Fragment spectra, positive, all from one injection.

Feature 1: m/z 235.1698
235.1693 | 1000 C15H23O2+ precursor / 95.0856 | 448 C7H11+ / 177.0547 | 424 / 81.0701 | 413 C6H9+ / 213.9233 | 385 / 217.1955 | 325 / 121.1013 | 324 / 135.1168 | 317 / 83.0857 | 283 C6H11+ / 109.1011 | 251 C8H13+ / 219.2118 | 237 / 97.1013 | 212 C7H13+ / 179.1066 | 198 C11H15O2+ / 107.0867 | 183 / 149.1344 | 178 / 93.0709 | 177 C7H9+ / 123.1182 | 176 / 79.0551 | 121 C6H7+ / 97.0657 | 113 C6H9O+ / 147.1185 | 112 / 201.9253 | 112 / 119.0866 | 105 C9H11+ / 105.0707 | 102 C8H9+ / 137.1331 | 76 C10H17+ / 161.1347 | 70 / 133.1023 | 65 / 172.9539 | 59 / 111.0815 | 55 C7H11O+ / 163.1493 | 54 / 203.9406 | 52 / 231.9353 | 52 / 149.0616 | 49 / 90.9775 | 47 / 211.9428 | 47 / 208.1721 | 46 / 88.0222 | 43
Which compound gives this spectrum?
Composition C15H23O2+; not identified further. Confidence 0.99. Elutes at 2.3 min.

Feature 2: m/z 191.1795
95.0855 | 1000 C7H11+ / 135.1169 | 885 / 121.1011 | 862 / 191.1794 | 824 C14H23+ precursor / 109.1012 | 812 C8H13+ / 161.0845 | 789 / 81.0700 | 690 C6H9+ / 93.0699 | 646 C7H9+ / 107.0857 | 503 C8H11+ / 175.1510 | 349 / 79.0551 | 337 C6H7+ / 133.1028 | 272 / 133.0664 | 258 / 149.1346 | 248 / 123.1183 | 221 / 149.0846 | 189 / 119.0861 | 147 C9H11+ / 91.0548 | 115 C7H7+ / 135.0814 | 114 / 179.0952 | 97 / 105.0708 | 96 C8H9+ / 121.0654 | 84 / 83.0611 | 80 / 97.1022 | 80 C7H13+ / 109.0654 | 80 / 83.0864 | 78 C6H11+ / 149.0969 | 63 / 94.0659 | 63 / 137.1336 | 59 / 123.0807 | 58 / 95.0498 | 57 / 146.0981 | 55 / 134.0728 | 49 / 83.0047 | 49 / 82.0531 | 49 / 138.0021 | 49
Which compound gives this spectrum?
Composition C14H23+; not identified further. Confidence 1.00. Elutes at 0.2 min.

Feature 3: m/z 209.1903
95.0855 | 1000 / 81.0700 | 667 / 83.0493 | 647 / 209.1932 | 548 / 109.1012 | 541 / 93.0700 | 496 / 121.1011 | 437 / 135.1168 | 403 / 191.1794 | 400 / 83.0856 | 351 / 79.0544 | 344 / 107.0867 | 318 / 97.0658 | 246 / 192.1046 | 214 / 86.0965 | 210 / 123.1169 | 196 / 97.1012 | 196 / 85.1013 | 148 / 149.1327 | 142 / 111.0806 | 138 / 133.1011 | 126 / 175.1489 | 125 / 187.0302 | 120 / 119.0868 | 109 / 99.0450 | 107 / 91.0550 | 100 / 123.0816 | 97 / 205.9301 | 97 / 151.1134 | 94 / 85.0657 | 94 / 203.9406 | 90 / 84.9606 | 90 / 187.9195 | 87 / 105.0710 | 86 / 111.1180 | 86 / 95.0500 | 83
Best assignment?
Unassigned. Elutes at 0.6 min.

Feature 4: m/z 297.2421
97.1012 | 1000 C7H13+ / 83.0857 | 845 C6H11+ / 232.9283 | 836 / 81.0701 | 779 C6H9+ / 95.0855 | 732 C7H11+ / 250.9387 | 725 / 85.1014 | 622 C6H13+ / 109.1014 | 518 C8H13+ / 257.2474 | 496 / 121.1013 | 435 / 107.0856 | 400 C8H11+ / 111.1168 | 392 C8H15+ / 135.0805 | 365 C9H11O+ / 135.1167 | 359 / 123.1181 | 320 / 149.1344 | 299 / 283.0352 | 296 / 93.0708 | 251 C7H9+ / 256.2667 | 223 / 219.2136 | 217 / 237.2252 | 216 / 97.0655 | 194 C6H9O+ / 84.9603 | 178 / 125.0966 | 170 C8H13O+ / 163.1493 | 139 / 176.9404 | 112 / 139.1130 | 106 / 204.9358 | 104 / 137.1341 | 102 / 125.1337 | 101 / 111.0817 | 95 / 89.0604 | 95 / 129.0555 | 93 C6H9O3+ / 111.0450 | 89 C6H7O2+ / 297.2454 | 88 C18H33O3+ precursor / 136.1215 | 87
Identity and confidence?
Composition C18H33O3+; not identified further. Confidence 1.00. Elutes at 2.5 min.

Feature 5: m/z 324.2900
97.1012 | 1000 C7H13+ / 83.0856 | 790 C6H11+ / 95.0856 | 503 C7H11+ / 111.1169 | 501 C8H15+ / 81.0701 | 338 C6H9+ / 85.1012 | 304 C6H13+ / 135.1170 | 302 / 121.1011 | 282 / 109.1023 | 264 / 247.2457 | 247 / 149.1344 | 222 / 265.2561 | 221 / 93.0706 | 159 C7H9+ / 125.1334 | 154 C9H17+ / 163.1504 | 153 / 97.0655 | 93 C6H9O+ / 86.0607 | 82 C4H8NO+ / 153.1283 | 81 C10H17O+ / 125.0972 | 81 C8H13O+ / 167.1451 | 79 / 285.2819 | 78 / 123.1178 | 75 / 107.0864 | 69 C8H11+ / 111.0816 | 69 / 139.1128 | 67 C9H15O+ / 181.1604 | 65 / 177.1657 | 60 / 266.2581 | 50 / 147.1177 | 49 / 248.2482 | 46 / 115.0767 | 45 / 121.0946 | 44 / 79.0550 | 44 C6H7+ / 137.1337 | 43
What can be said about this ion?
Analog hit: FA 18:1 amide | [M+H]+ | delta +42.0106 | +C2H2O. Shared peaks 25, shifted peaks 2. So [M+H]+ of C20H37NO2. The link is tentative. Elutes at 0.3 min.

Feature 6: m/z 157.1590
83.0857 | 1000 C6H11+ / 97.1012 | 353 C7H13+ / 97.0648 | 106 / 81.0708 | 98 C6H9+ / 139.1119 | 89 / 84.0890 | 74 / 93.0700 | 72 / 77.0137 | 70 / 95.0855 | 65 C7H11+ / 121.1026 | 60 / 86.0973 | 60 / 112.1122 | 56 / 136.0506 | 49 / 83.0499 | 44 / 112.0769 | 41 / 98.1055 | 41 / 111.0818 | 33
Annotation?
Ion C10H21O+, likely [M+H]+ of C10H20O; structure open. Confidence 0.99. Elutes at 0.3 min.

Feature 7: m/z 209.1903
95.0856 | 1000 C7H11+ / 109.1013 | 615 C8H13+ / 191.1796 | 615 C14H23+ / 81.0701 | 605 C6H9+ / 209.1903 | 567 C14H25O+ precursor / 135.1169 | 503 / 121.1014 | 448 / 93.0699 | 383 C7H9+ / 83.0857 | 342 C6H11+ / 83.0494 | 311 C5H7O+ / 107.0856 | 299 C8H11+ / 86.0974 | 289 / 149.1325 | 263 C11H17+ / 79.0546 | 262 C6H7+ / 97.1014 | 258 C7H13+ / 85.1015 | 229 C6H13+ / 123.1169 | 215 / 97.0648 | 203 C6H9O+ / 192.1048 | 190 / 111.0818 | 161 / 105.0709 | 152 C8H9+ / 149.0616 | 150 / 151.0412 | 130 / 111.1183 | 130 / 192.1854 | 119 / 164.0728 | 113 / 149.0980 | 105 / 147.1182 | 103 / 175.1502 | 100 / 142.0628 | 100 / 183.1517 | 97 / 193.1234 | 68 / 98.0608 | 65 / 135.0819 | 62 / 119.0865 | 61 / 109.0658 | 60 C7H9O+
Annotation?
Formula only (level 4): ion C14H25O+; adduct uncertain. Elutes at 1.7 min.

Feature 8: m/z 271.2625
271.2631 | 1000 C17H35O2+ precursor / 95.0855 | 839 C7H11+ / 81.0701 | 667 C6H9+ / 109.1012 | 540 C8H13+ / 83.0856 | 513 C6H11+ / 85.1012 | 474 C6H13+ / 97.1012 | 432 C7H13+ / 103.0754 | 345 C5H11O2+ / 89.0597 | 319 / 135.1167 | 250 / 123.1167 | 248 / 117.0910 | 208 C6H13O2+ / 111.1170 | 203 C8H15+ / 121.1013 | 194 / 217.1951 | 190 / 93.0699 | 188 C7H9+ / 107.0855 | 183 C8H11+ / 149.1344 | 168 / 101.0597 | 159 C5H9O2+ / 97.0658 | 138 C6H9O+ / 139.1131 | 137 / 137.1341 | 126 / 235.2087 | 123 / 163.1502 | 123 / 125.0976 | 109 / 96.0897 | 107 / 83.0501 | 102 C5H7O+ / 111.0815 | 90 / 153.1290 | 86 / 122.1056 | 84 / 79.0549 | 83 C6H7+ / 110.1053 | 76 / 119.0860 | 71 / 133.1020 | 69 / 85.0653 | 67 C5H9O+ / 115.0763 | 49 C6H11O2+
Which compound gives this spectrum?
Ion C17H35O2+, likely [M+H]+ of C17H34O2; structure open. Likely class: Fatty Acyls. Confidence 0.97. Elutes at 0.0 min.

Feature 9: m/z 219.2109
95.0856 | 1000 C7H11+ / 219.2141 | 747 / 135.1170 | 676 / 109.1013 | 640 C8H13+ / 81.0700 | 633 C6H9+ / 121.1011 | 595 / 93.0700 | 457 C7H9+ / 107.0856 | 433 C8H11+ / 149.1325 | 432 C11H17+ / 205.1587 | 401 / 203.1436 | 398 / 161.0983 | 337 / 163.1483 | 289 C12H19+ / 179.0932 | 267 / 123.1168 | 266 / 83.0857 | 227 C6H11+ / 161.0839 | 209 / 193.1589 | 194 / 79.0544 | 193 C6H7+ / 119.0868 | 180 / 137.1344 | 162 / 105.0710 | 160 / 133.1028 | 153 / 111.0815 | 148 / 137.0838 | 139 / 97.1024 | 127 / 175.1500 | 123 / 137.0970 | 118 / 147.1182 | 112 / 165.0927 | 112 / 177.1661 | 111 / 136.1217 | 109 / 153.0929 | 66 / 161.1339 | 62 / 197.1059 | 60 / 178.1102 | 57
Annotation?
Composition C16H27+; not identified further. Confidence 1.00. Elutes at 0.2 min.

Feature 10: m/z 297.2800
83.0857 | 1000 C6H11+ / 97.1012 | 960 C7H13+ / 95.0856 | 630 C7H11+ / 85.1013 | 534 C6H13+ / 81.0700 | 460 C6H9+ / 111.1169 | 450 C8H15+ / 109.1012 | 361 C8H13+ / 135.1167 | 304 / 121.1011 | 302 / 257.2470 | 221 C16H33O2+ / 107.0856 | 214 C8H11+ / 149.1327 | 208 C11H17+ / 93.0699 | 164 C7H9+ / 125.1328 | 160 C9H17+ / 97.0658 | 142 C6H9O+ / 123.1182 | 132 / 279.2356 | 130 / 247.2457 | 129 / 163.1501 | 121 / 103.0766 | 101 / 265.2564 | 95 / 137.1343 | 93 / 125.0976 | 93 / 98.1055 | 88 / 153.1297 | 86 / 111.0816 | 84 / 147.1183 | 75 / 139.1125 | 73 C9H15O+ / 89.0604 | 47 / 84.0895 | 45 / 85.0656 | 44 C5H9O+ / 167.1447 | 44 / 101.0608 | 44 / 99.0814 | 43 C6H11O+ / 219.2138 | 40 / 83.0498 | 39
Annotation?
Composition C19H37O2+; not identified further. Confidence 1.00. Elutes at 0.1 min.

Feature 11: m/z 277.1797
277.1798 | 1000 C17H25O3+ precursor / 149.0234 | 920 C8H5O3+ / 235.1694 | 749 C15H23O2+ / 81.0708 | 185 C6H9+ / 95.0866 | 175 / 236.1764 | 160 C15H24O2+• / 109.1025 | 148 / 80.9488 | 146 / 179.1094 | 134 / 213.9250 | 119 / 121.1020 | 96 / 237.9116 | 72 / 149.1333 | 63 C11H17+ / 93.0704 | 62 C7H9+ / 83.0861 | 59 C6H11+ / 135.1182 | 52 / 253.8827 | 47 / 133.1022 | 46 C10H13+ / 131.0866 | 40 / 261.2253 | 40 / 145.1031 | 39 / 196.0213 | 37 / 97.1022 | 35 / 91.0550 | 34 / 119.0859 | 34
What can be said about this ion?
Composition C17H25O3+; not identified further. Confidence 0.95. Elutes at 1.7 min.

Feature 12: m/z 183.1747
95.0856 | 1000 C7H11+ / 81.0700 | 629 C6H9+ / 109.1012 | 374 C8H13+ / 83.0857 | 340 C6H11+ / 97.1011 | 149 C7H13+ / 93.0699 | 104 C7H9+ / 121.1011 | 98 / 149.1346 | 85 / 123.1182 | 83 / 79.0544 | 79 C6H7+ / 96.0890 | 76 / 107.0855 | 75 / 105.0347 | 60 / 85.0658 | 53 C5H9O+ / 97.0660 | 53 / 82.0741 | 47 / 147.1187 | 46 / 85.1020 | 46 C6H13+ / 83.0500 | 42 C5H7O+ / 99.0811 | 39 / 167.1457 | 39
Best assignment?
Ion C12H23O+, likely [M+H]+ of C12H22O; structure open. Confidence 0.92. Elutes at 0.3 min.
Possible structures for C12H22O [M+H]+ (probability): Cyclododecanone, O=C1CCCCCCCCCCC1 6%; dodec-8-enal, CCCC=CCCCCCCC=O 4%; something else 90%

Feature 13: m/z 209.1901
95.0855 | 1000 C7H11+ / 81.0700 | 688 C6H9+ / 209.1900 | 579 C14H25O+ precursor / 83.0493 | 567 C5H7O+ / 109.1012 | 547 C8H13+ / 121.1012 | 513 / 93.0699 | 498 C7H9+ / 191.1794 | 494 C14H23+ / 135.1169 | 480 / 107.0855 | 431 C8H11+ / 83.0856 | 316 C6H11+ / 79.0544 | 299 C6H7+ / 97.0648 | 287 C6H9O+ / 86.0966 | 265 / 149.1328 | 226 C11H17+ / 85.1013 | 215 C6H13+ / 97.1012 | 209 C7H13+ / 123.1169 | 195 / 111.1179 | 145 / 111.0815 | 134 C7H11O+ / 192.1047 | 127 / 142.0628 | 124 / 192.1853 | 118 / 175.1507 | 107 / 133.1023 | 101 / 95.0502 | 101 C6H7O+ / 123.0818 | 100 / 137.1344 | 95 / 85.0656 | 91 C5H9O+ / 147.1187 | 91 / 149.0616 | 85 / 99.0810 | 84 C6H11O+ / 119.0867 | 83 / 137.0973 | 78 / 122.1052 | 75 / 149.0978 | 74
Identity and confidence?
The ion is best explained as C14H25O+. Elutes at 0.9 min.

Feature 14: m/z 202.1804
202.1801 | 1000 C11H24NO2+ precursor / 102.0914 | 336 / 139.9823 | 87 / 161.0983 | 72 / 128.9510 | 40 / 146.9614 | 36 / 81.0700 | 32 C6H9+ / 148.9787 | 31 / 95.0864 | 30 C7H11+ / 123.1180 | 26 / 85.0657 | 26 C5H9O+ / 103.0956 | 24 / 86.0973 | 19 / 130.9676 | 17 / 84.9603 | 16 / 83.0860 | 16 C6H11+ / 121.1019 | 12 / 162.0093 | 11 / 129.1397 | 11 / 119.0866 | 11 / 147.1183 | 11 / 133.1021 | 11 / 93.0706 | 10 / 146.1191 | 10 / 107.9515 | 10
What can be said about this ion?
Composition C11H24NO2+; not identified further. Confidence 1.00. Elutes at 0.6 min.

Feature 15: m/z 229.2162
89.0598 | 1000 / 229.2162 | 880 C14H29O2+ precursor / 103.0754 | 833 C5H11O2+ / 85.1013 | 687 C6H13+ / 95.0855 | 416 C7H11+ / 83.0857 | 395 C6H11+ / 117.0908 | 324 C6H13O2+ / 81.0700 | 295 C6H9+ / 97.1012 | 271 C7H13+ / 109.1024 | 211 / 97.0659 | 151 / 101.0608 | 150 / 75.0444 | 144 C3H7O2+ / 131.1066 | 140 C7H15O2+ / 87.0441 | 136 C4H7O2+ / 83.0494 | 125 C5H7O+ / 135.1185 | 124 / 107.0866 | 119 C8H11+ / 93.0708 | 118 C7H9+ / 121.1027 | 117 / 123.1181 | 80 / 79.0550 | 79 C6H7+ / 111.1181 | 74 / 149.1349 | 71 / 84.0896 | 70 / 111.0815 | 69 C7H11O+ / 192.1856 | 66 / 104.0795 | 66 / 139.1128 | 58 / 125.0968 | 51 C8H13O+ / 159.1393 | 37 / 145.1240 | 36 / 153.1290 | 36 / 85.0658 | 36 / 86.1052 | 36 / 191.1821 | 35
What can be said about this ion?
Ion C14H29O2+, likely [M+H]+ of C14H28O2; structure open. Likely class: Fatty Acyls. Confidence 0.98. Elutes at 0.2 min.
Possible structures for C14H28O2 [M+H]+ (probability): Ethyl dodecanoate, CCCCCCCCCCCC(=O)OCC 8%; Myristic acid, CCCCCCCCCCCCCC(=O)O 7%; something else 85%

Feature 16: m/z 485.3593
485.3586 | 1000 C26H49N2O6+ precursor / 102.0914 | 835 C5H12NO+ / 184.1697 | 545 C11H22NO+ / 385.2700 | 119 C20H37N2O5+ / 302.1967 | 112 C15H28NO5+ / 202.1084 | 87 C9H16NO4+ / 185.1734 | 79 / 84.0810 | 61 C5H10N+ / 128.1084 | 59 / 123.1184 | 58 / 103.0958 | 50
Annotation?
Ion C26H49N2O6+, likely [M+H]+ of C26H48N2O6; structure open. Likely class: Piperidines. Confidence 0.98. Elutes at 2.3 min.
Possible structures for C26H48N2O6 [M+H]+ (probability): CC1(C)CC(OC(=O)CCC(=O)OC2CC(C)(C)N(CCO)C(C)(C)C2)CC(C)(C)N1CCO 49%; CCON1C(C)(C)CC(OC(=O)CCC(=O)OC2CC(C)(C)N(OCC)C(C)(C)C2)CC1(C)C 5%; something else 46%

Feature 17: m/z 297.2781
83.0856 | 1000 C6H11+ / 97.1012 | 900 C7H13+ / 95.0855 | 725 C7H11+ / 81.0701 | 704 C6H9+ / 85.1013 | 698 C6H13+ / 257.2475 | 567 C16H33O2+ / 109.1012 | 508 C8H13+ / 111.1168 | 392 C8H15+ / 121.1011 | 389 / 135.1168 | 339 / 283.0297 | 318 / 107.0855 | 316 C8H11+ / 123.1169 | 236 / 97.0648 | 222 C6H9O+ / 149.1325 | 215 C11H17+ / 93.0707 | 207 C7H9+ / 163.1502 | 201 / 279.2362 | 195 / 247.2452 | 189 / 89.0606 | 169 / 137.1343 | 160 / 250.9420 | 149 / 79.0552 | 146 C6H7+ / 284.0366 | 145 / 125.1335 | 140 C9H17+ / 219.2140 | 135 / 256.9121 | 125 / 84.0896 | 116 / 239.2391 | 115 / 232.9303 | 100 / 228.9136 | 80 / 281.0520 | 77 / 98.1055 | 76 / 285.0314 | 74 / 267.0027 | 73 / 245.2297 | 72
Best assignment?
Composition C19H37O2+; not identified further. Likely class: Fatty Acyls. Confidence 1.00. Elutes at 1.3 min.

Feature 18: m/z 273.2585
273.2571 | 1000 C20H33+ precursor / 149.1326 | 709 C11H17+ / 95.0855 | 705 C7H11+ / 109.1012 | 661 C8H13+ / 123.1169 | 571 / 81.0708 | 490 C6H9+ / 163.1484 | 436 C12H19+ / 121.1026 | 426 / 135.1185 | 400 / 217.1949 | 333 C16H25+ / 107.0867 | 273 / 97.1021 | 264 C7H13+ / 203.1823 | 263 / 161.1346 | 256 / 93.0708 | 251 C7H9+ / 83.0865 | 241 C6H11+ / 177.1665 | 239 / 191.1821 | 232 / 133.1025 | 223 / 232.9313 | 216 / 137.1342 | 214 / 147.1186 | 211 / 119.0869 | 211 / 121.0296 | 201 / 250.9427 | 179 / 218.2019 | 177 C16H26+• / 84.9603 | 156 / 189.1657 | 98 / 210.9528 | 97 / 175.1498 | 95 / 110.0721 | 85 / 228.9634 | 82 / 85.1021 | 82 C6H13+ / 184.0755 | 75 / 192.9125 | 68 / 86.0973 | 67
Best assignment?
Composition C20H33+; not identified further. Confidence 1.00. Elutes at 0.5 min.

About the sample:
Listed for the study as a whole: Homo sapiens, Propionibacterium acnes
Instrument: Q Exactive
Preparation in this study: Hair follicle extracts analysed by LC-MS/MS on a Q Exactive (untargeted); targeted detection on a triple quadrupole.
Study: hair follicles propimycin detection
